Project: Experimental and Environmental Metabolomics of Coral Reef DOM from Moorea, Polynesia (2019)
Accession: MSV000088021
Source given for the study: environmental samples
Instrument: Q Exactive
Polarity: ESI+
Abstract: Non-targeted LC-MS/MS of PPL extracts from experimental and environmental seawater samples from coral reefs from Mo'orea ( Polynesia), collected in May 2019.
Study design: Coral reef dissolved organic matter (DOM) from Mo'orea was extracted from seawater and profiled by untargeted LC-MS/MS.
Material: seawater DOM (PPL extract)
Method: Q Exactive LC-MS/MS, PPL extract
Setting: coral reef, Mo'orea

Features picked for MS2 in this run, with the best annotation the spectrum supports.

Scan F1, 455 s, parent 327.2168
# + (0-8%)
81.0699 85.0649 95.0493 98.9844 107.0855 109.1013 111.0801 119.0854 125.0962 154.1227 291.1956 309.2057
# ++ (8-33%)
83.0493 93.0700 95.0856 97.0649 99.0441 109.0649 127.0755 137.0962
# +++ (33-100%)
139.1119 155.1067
Ion formula C18H31O5+; adduct and structure open. Confidence 0.93.
Peak formulas, by exact mass: 83.0493: C5H7O+ | 85.0649: C5H9O+ | 93.0700: C7H9+ | 95.0493: C6H7O+ | 95.0856: C7H11+ | 97.0649: C6H9O+ | 99.0441: C5H7O2+ | 107.0855: C8H11+ | 109.0649: C7H9O+ | 109.1013: C8H13+ | 125.0962: C8H13O+ | 127.0755: C7H11O2+ | 137.0962: C9H13O+ loss of C9H18O4 | 139.1119: C9H15O+ loss of C9H16O4 | 155.1067: C9H15O2+ loss of C9H16O3 | 291.1956: C18H27O3+ loss of 2 H2O | 309.2057: C18H29O4+ loss of H2O

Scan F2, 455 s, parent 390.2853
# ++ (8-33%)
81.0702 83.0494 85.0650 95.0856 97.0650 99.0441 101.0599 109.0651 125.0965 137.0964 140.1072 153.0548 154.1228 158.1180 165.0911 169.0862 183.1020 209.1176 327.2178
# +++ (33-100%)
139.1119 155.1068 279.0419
Ion formula C20H40NO6+; adduct and structure open. Confidence 0.96.
Peak formulas, by exact mass: 81.0702: C6H9+ | 83.0494: C5H7O+ | 85.0650: C5H9O+ | 95.0856: C7H11+ | 97.0650: C6H9O+ | 99.0441: C5H7O2+ | 101.0599: C5H9O2+ | 109.0651: C7H9O+ | 125.0965: C8H13O+ | 137.0964: C9H13O+ | 139.1119: C9H15O+ | 153.0548: C8H9O3+ | 154.1228: C9H16NO+ | 155.1068: C9H15O2+ | 158.1180: C8H16NO2+ | 165.0911: C10H13O2+ | 169.0862: C9H13O3+ | 183.1020: C10H15O3+ | 209.1176: C12H17O3+ loss of C8H23NO3 | 327.2178: C18H31O5+ loss of C2H9NO

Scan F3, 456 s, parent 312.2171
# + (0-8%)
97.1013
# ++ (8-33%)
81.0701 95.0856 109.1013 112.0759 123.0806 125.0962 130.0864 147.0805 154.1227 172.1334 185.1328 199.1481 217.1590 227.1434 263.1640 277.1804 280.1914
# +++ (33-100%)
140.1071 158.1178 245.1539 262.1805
Ion formula C17H30NO4+; adduct and structure open. Confidence 0.99.
Peak formulas, by exact mass: 81.0701: C6H9+ | 95.0856: C7H11+ | 97.1013: C7H13+ | 109.1013: C8H13+ | 123.0806: C8H11O+ loss of C9H19NO3 | 125.0962: C8H13O+ loss of C9H17NO3 | 147.0805: C10H11O+ loss of C7H19NO3 | 154.1227: C9H16NO+ loss of C8H14O3 | 158.1178: C8H16NO2+ loss of C9H14O2 | 172.1334: C9H18NO2+ loss of C8H12O2 | 185.1328: C14H17+ loss of C3H13NO4 | 199.1481: C15H19+ loss of C2H11NO4 | 217.1590: C15H21O+ loss of C2H9NO3 | 227.1434: C16H19O+ loss of CH11NO3 | 245.1539: C16H21O2+ loss of CH9NO2 | 262.1805: C16H24NO2+ loss of CH6O2 | 263.1640: C16H23O3+ loss of CH7NO | 277.1804: C17H25O3+ loss of H2O + NH3 | 280.1914: C16H26NO3+ loss of CH4O

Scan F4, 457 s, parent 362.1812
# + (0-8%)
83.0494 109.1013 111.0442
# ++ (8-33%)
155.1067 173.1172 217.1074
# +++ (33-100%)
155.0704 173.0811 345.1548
C16H28NO8+; most likely C16H24O8 as [M+NH4]+. No structure assigned. Class: Carboxylic acids and derivatives. Confidence 0.98.
Peak formulas, by exact mass: 109.1013: C8H13+ | 111.0442: C6H7O2+ | 155.0704: C8H11O3+ | 155.1067: C9H15O2+ | 173.0811: C8H13O4+ loss of C8H15NO4 | 173.1172: C9H17O3+ loss of C7H11NO5 | 217.1074: C10H17O5+ loss of C6H11NO3 | 345.1548: C16H25O8+ loss of NH3
Possible structures for C16H24O8 [M+NH4]+ (probability): 43% 1,4,11,14-tetraoxacycloicosane-5,10,15,20-tetrone, O=C1CCCCC(=O)OCCOC(=O)CCCCC(=O)OCCO1 | 3% 1,6,11,16-tetraoxacycloicosane-2,5,12,15-tetrone, O=C1CCC(=O)OCCCCOC(=O)CCC(=O)OCCCCO1 | 54% none of these

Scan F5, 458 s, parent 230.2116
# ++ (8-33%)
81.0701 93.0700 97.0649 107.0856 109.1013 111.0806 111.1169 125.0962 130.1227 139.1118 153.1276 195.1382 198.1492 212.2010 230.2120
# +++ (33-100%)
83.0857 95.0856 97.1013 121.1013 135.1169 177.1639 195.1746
Ion formula C13H28NO2+; adduct and structure open. Confidence 0.99.
Peak formulas, by exact mass: 81.0701: C6H9+ loss of C7H19NO2 | 83.0857: C6H11+ loss of C7H17NO2 | 93.0700: C7H9+ loss of C6H19NO2 | 95.0856: C7H11+ loss of C6H17NO2 | 97.0649: C6H9O+ loss of C7H19NO | 97.1013: C7H13+ loss of C6H15NO2 | 107.0856: C8H11+ loss of C5H17NO2 | 109.1013: C8H13+ loss of C5H15NO2 | 111.0806: C7H11O+ loss of C6H17NO | 111.1169: C8H15+ loss of C5H13NO2 | 121.1013: C9H13+ loss of C4H15NO2 | 125.0962: C8H13O+ loss of C5H15NO | 130.1227: C7H16NO+ loss of C6H12O | 135.1169: C10H15+ loss of C3H13NO2 | 153.1276: C10H17O+ loss of C3H11NO | 177.1639: C13H21+ loss of 2 H2O + NH3 | 195.1746: C13H23O+ loss of H2O + NH3 | 212.2010: C13H26NO+ loss of H2O | 230.2120: C13H28NO2+ precursor

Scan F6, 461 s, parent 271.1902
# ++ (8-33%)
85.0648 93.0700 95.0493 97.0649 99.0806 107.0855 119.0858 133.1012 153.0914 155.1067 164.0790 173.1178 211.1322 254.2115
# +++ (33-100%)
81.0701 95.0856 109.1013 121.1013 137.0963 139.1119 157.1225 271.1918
Ion formula C15H27O4+; adduct and structure open. Confidence 1.00.
Peak formulas, by exact mass: 81.0701: C6H9+ loss of C9H18O4 | 85.0648: C5H9O+ loss of C10H18O3 | 93.0700: C7H9+ loss of C8H18O4 | 95.0493: C6H7O+ loss of C9H20O3 | 95.0856: C7H11+ loss of C8H16O4 | 97.0649: C6H9O+ loss of C9H18O3 | 99.0806: C6H11O+ loss of C9H16O3 | 107.0855: C8H11+ loss of C7H16O4 | 109.1013: C8H13+ loss of C7H14O4 | 119.0858: C9H11+ loss of C6H16O4 | 121.1013: C9H13+ loss of C6H14O4 | 133.1012: C10H13+ loss of C5H14O4 | 137.0963: C9H13O+ loss of C6H14O3 | 139.1119: C9H15O+ loss of C6H12O3 | 153.0914: C9H13O2+ loss of C6H14O2 | 155.1067: C9H15O2+ loss of C6H12O2 | 157.1225: C9H17O2+ loss of C6H10O2 | 173.1178: C9H17O3+ loss of C6H10O | 211.1322: C12H19O3+ loss of C3H8O | 271.1918: C15H27O4+ precursor

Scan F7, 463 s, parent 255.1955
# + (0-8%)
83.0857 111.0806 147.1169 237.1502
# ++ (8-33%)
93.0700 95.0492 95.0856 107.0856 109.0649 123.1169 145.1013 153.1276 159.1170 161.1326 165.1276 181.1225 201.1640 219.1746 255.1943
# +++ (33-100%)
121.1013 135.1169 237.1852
C15H27O3+; most likely C15H26O3 as [M+H]+. No structure assigned. Confidence 0.91.
Peak formulas, by exact mass: 83.0857: C6H11+ loss of C9H16O3 | 93.0700: C7H9+ loss of C8H18O3 | 95.0492: C6H7O+ loss of C9H20O2 | 95.0856: C7H11+ loss of C8H16O3 | 107.0856: C8H11+ loss of C7H16O3 | 109.0649: C7H9O+ loss of C8H18O2 | 111.0806: C7H11O+ loss of C8H16O2 | 121.1013: C9H13+ loss of C6H14O3 | 123.1169: C9H15+ loss of C6H12O3 | 135.1169: C10H15+ loss of C5H12O3 | 153.1276: C10H17O+ loss of C5H10O2 | 159.1170: C12H15+ loss of C3H12O3 | 161.1326: C12H17+ loss of C3H10O3 | 165.1276: C11H17O+ loss of C4H10O2 | 181.1225: C11H17O2+ loss of C4H10O | 201.1640: C15H21+ loss of 3 H2O | 219.1746: C15H23O+ loss of 2 H2O | 237.1852: C15H25O2+ loss of H2O | 255.1943: C15H27O3+ precursor

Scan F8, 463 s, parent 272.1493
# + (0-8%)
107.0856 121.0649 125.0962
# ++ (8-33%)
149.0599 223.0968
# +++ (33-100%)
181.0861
C13H22NO5+; most likely C13H18O5 as [M+NH4]+. No structure assigned. Confidence 0.98.
Peak formulas, by exact mass: 121.0649: C8H9O+ loss of C5H13NO4 | 149.0599: C9H9O2+ loss of C4H13NO3 | 181.0861: C10H13O3+ loss of C3H9NO2 | 223.0968: C12H15O4+ loss of CH7NO

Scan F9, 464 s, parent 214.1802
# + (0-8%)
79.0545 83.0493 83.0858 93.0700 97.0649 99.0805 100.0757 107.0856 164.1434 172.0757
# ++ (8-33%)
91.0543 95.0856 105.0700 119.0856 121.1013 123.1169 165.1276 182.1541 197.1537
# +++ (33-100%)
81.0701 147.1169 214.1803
Ion formula C12H24NO2+; adduct and structure open. Confidence 1.00.
Peak formulas, by exact mass: 79.0545: C6H7+ loss of C6H17NO2 | 81.0701: C6H9+ loss of C6H15NO2 | 83.0493: C5H7O+ loss of C7H17NO | 83.0858: C6H11+ loss of C6H13NO2 | 91.0543: C7H7+ loss of C5H17NO2 | 93.0700: C7H9+ loss of C5H15NO2 | 95.0856: C7H11+ loss of C5H13NO2 | 97.0649: C6H9O+ loss of C6H15NO | 99.0805: C6H11O+ loss of C6H13NO | 100.0757: C5H10NO+ loss of C7H14O | 105.0700: C8H9+ loss of C4H15NO2 | 107.0856: C8H11+ loss of C4H13NO2 | 119.0856: C9H11+ loss of C3H13NO2 | 121.1013: C9H13+ loss of C3H11NO2 | 123.1169: C9H15+ loss of C3H9NO2 | 147.1169: C11H15+ loss of CH9NO2 | 164.1434: C11H18N+ loss of CH6O2 | 165.1276: C11H17O+ loss of CH7NO | 182.1541: C11H20NO+ loss of CH4O | 197.1537: C12H21O2+ loss of NH3 | 214.1803: C12H24NO2+ precursor

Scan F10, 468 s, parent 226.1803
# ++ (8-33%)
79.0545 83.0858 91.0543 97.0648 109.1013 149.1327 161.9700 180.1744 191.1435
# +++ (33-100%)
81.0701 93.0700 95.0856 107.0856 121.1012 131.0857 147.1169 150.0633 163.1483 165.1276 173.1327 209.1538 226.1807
Ion formula C13H24NO2+; adduct and structure open. Confidence 1.00.
Peak formulas, by exact mass: 79.0545: C6H7+ loss of C7H17NO2 | 81.0701: C6H9+ loss of C7H15NO2 | 83.0858: C6H11+ loss of C7H13NO2 | 91.0543: C7H7+ loss of C6H17NO2 | 93.0700: C7H9+ loss of C6H15NO2 | 95.0856: C7H11+ loss of C6H13NO2 | 97.0648: C6H9O+ loss of C7H15NO | 107.0856: C8H11+ loss of C5H13NO2 | 109.1013: C8H13+ loss of C5H11NO2 | 121.1012: C9H13+ loss of C4H11NO2 | 131.0857: C10H11+ loss of C3H13NO2 | 147.1169: C11H15+ loss of C2H9NO2 | 149.1327: C11H17+ loss of C2H7NO2 | 163.1483: C12H19+ loss of CH5NO2 | 165.1276: C11H17O+ loss of C2H7NO | 173.1327: C13H17+ loss of 2 H2O + NH3 | 180.1744: C12H22N+ loss of CH2O2 | 191.1435: C13H19O+ loss of H2O + NH3 | 209.1538: C13H21O2+ loss of NH3 | 226.1807: C13H24NO2+ precursor

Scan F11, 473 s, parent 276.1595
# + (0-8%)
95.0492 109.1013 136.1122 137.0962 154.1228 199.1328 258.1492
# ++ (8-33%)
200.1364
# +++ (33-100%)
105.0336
Ion formula C16H22NO3+; adduct and structure open. Confidence 0.99.
Peak formulas, by exact mass: 95.0492: C6H7O+ loss of C10H15NO2 | 105.0336: C7H5O+ loss of C9H17NO2 | 109.1013: C8H13+ loss of C8H9NO3 | 137.0962: C9H13O+ loss of C7H9NO2 | 154.1228: C9H16NO+ loss of C7H6O2 | 258.1492: C16H20NO2+ loss of H2O

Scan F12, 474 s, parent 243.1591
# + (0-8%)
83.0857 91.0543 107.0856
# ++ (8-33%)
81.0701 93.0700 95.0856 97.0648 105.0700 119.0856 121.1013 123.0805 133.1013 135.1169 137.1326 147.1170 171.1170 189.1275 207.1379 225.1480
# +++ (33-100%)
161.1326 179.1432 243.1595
Ion formula C13H23O4+; adduct and structure open. Confidence 1.00.
Peak formulas, by exact mass: 81.0701: C6H9+ loss of C7H14O4 | 83.0857: C6H11+ loss of C7H12O4 | 91.0543: C7H7+ loss of C6H16O4 | 93.0700: C7H9+ loss of C6H14O4 | 95.0856: C7H11+ loss of C6H12O4 | 97.0648: C6H9O+ loss of C7H14O3 | 105.0700: C8H9+ loss of C5H14O4 | 107.0856: C8H11+ loss of C5H12O4 | 119.0856: C9H11+ loss of C4H12O4 | 121.1013: C9H13+ loss of C4H10O4 | 123.0805: C8H11O+ loss of C5H12O3 | 133.1013: C10H13+ loss of C3H10O4 | 135.1169: C10H15+ loss of C3H8O4 | 137.1326: C10H17+ loss of C3H6O4 | 147.1170: C11H15+ loss of C2H8O4 | 161.1326: C12H17+ loss of CH6O4 | 171.1170: C13H15+ loss of H8O4 | 179.1432: C12H19O+ loss of CH2O2 + H2O | 189.1275: C13H17O+ loss of 3 H2O | 207.1379: C13H19O2+ loss of 2 H2O | 225.1480: C13H21O3+ loss of H2O | 243.1595: C13H23O4+ precursor
